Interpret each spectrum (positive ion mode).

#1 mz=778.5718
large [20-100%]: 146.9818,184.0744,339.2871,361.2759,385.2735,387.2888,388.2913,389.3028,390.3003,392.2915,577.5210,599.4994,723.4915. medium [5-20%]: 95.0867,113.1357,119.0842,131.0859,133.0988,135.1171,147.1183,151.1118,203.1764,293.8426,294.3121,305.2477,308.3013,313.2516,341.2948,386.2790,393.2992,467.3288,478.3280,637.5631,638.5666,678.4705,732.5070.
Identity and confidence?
Main product ions: 599.4994 C39H67O4+, 390.3003 C24H40NO3+, 389.3028 C25H41O3+, 387.2888 C25H39O3+, 385.2735 C25H37O3+, 339.2871 C21H39O3+. The ion is C45H81NO7P+. Class: Glycerophospholipids. tR 486 s.

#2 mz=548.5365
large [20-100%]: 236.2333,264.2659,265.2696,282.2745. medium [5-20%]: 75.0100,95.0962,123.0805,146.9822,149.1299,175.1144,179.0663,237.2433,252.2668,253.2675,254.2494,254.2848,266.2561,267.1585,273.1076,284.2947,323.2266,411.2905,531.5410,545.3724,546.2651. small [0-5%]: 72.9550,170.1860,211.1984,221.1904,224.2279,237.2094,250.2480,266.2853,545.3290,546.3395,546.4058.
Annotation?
Main product ions: 284.2947 C18H38NO+, 264.2659 C18H34N+, 252.2668 C17H34N+, 123.0805 C8H11O+. Level 3: Cer 18:1;O2/18:0 | C36H71NO3 | [M+H-H2O]+. Double-bond positions are not determined. tR 794 s.

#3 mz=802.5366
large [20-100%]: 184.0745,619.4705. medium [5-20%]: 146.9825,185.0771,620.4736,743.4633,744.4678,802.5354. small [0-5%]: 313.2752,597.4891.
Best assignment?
Assigned ions: 743.4633 C41H69NaO8P+, 146.9825 C4H4O4P+. The ion is C44H78NNaO8P+. tR 693 s.

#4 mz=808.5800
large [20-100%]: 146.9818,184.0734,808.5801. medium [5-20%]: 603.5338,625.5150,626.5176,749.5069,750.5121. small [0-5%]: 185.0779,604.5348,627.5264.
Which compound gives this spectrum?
Assigned ions: 749.5069 C41H75NaO8P+, 603.5338 C39H71O4+, 146.9818 C2H5NaO4P+. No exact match. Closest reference: PC 36:1 ([M+Na]+ 810.5983), shifted by -2.0157 (-H2). Formula C44H84NO8P, [M+Na]+. Suggests two fewer hydrogens (one more ring or double bond). Treat the relationship as a lead only. tR 510 s.

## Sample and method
Sample origin: Homo sapiens
MS platform: maXis
Sample: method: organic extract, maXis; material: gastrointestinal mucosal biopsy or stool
Study: Human dataset
Tags: Human, Gastrointestinal tract
